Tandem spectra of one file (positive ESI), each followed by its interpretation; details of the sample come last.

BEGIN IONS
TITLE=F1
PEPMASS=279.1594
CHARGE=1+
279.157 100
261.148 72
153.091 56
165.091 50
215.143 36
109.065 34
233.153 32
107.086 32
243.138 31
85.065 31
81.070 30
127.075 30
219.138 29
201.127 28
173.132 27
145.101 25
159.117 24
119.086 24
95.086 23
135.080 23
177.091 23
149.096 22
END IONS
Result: Level 3: related to the [M+H-2H2O]+ ion of Dihydroartemisinin, CC1CCC2C(C)C(O)OC3OC4(C)CCC1C32OO4, with +CH2O (+30.0106 Da). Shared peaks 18, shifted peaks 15. Ion formula C16H23O4+. The link is tentative. tR 7.1 min.

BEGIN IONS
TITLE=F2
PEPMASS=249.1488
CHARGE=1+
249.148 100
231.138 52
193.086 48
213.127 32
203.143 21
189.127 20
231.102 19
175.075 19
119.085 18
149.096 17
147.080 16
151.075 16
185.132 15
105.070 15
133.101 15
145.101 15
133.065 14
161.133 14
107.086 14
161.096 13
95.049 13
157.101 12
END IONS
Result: Ion formula C15H21O3+; adduct and structure open. tR 7.1 min.

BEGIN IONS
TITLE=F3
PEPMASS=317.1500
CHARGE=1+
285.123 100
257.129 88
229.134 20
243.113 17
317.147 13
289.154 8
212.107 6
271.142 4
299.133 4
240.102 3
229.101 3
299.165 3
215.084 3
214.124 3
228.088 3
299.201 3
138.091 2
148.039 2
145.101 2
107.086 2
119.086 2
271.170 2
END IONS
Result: Ion formula C17H21N2O4+; adduct and structure open. tR 7.0 min.

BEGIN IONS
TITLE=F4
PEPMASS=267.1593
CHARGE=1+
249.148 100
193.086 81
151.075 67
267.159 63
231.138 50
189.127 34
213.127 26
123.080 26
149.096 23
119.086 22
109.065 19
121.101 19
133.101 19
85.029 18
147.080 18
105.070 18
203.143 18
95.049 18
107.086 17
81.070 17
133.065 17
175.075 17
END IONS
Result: Ion formula C15H23O4+; adduct and structure open. tR 7.1 min.

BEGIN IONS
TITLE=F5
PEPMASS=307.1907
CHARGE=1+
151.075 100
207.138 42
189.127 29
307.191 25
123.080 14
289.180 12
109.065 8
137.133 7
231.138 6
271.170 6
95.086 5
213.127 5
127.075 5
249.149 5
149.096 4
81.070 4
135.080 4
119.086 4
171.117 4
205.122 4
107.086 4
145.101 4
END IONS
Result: Ion formula C18H27O4+; adduct and structure open. tR 7.1 min.

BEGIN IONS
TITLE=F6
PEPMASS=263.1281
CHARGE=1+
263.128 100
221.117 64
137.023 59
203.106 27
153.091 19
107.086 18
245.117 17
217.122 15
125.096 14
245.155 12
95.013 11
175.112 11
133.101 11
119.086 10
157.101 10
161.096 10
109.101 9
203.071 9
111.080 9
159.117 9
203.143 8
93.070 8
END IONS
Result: Ion formula C15H19O4+; adduct and structure open. tR 7.1 min.

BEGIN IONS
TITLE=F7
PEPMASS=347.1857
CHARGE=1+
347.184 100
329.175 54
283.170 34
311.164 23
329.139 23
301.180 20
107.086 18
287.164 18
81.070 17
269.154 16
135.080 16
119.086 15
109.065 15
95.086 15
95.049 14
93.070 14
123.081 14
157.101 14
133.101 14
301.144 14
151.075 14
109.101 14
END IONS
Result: Ion formula C20H27O5+; adduct and structure open. tR 7.1 min.

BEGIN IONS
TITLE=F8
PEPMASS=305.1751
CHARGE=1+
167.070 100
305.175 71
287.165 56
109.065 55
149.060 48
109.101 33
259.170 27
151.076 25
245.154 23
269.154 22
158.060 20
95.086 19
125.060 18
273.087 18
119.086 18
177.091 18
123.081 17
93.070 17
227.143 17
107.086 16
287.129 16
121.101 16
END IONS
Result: Ion formula C18H25O4+; adduct and structure open. tR 7.0 min.

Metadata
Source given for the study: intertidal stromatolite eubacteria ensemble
Instrument: Q Exactive
Extract: methanol (100%)
Material: pool water (dissolved organic matter)
Setting: stromatolite barrage pool
Site: S8
Method: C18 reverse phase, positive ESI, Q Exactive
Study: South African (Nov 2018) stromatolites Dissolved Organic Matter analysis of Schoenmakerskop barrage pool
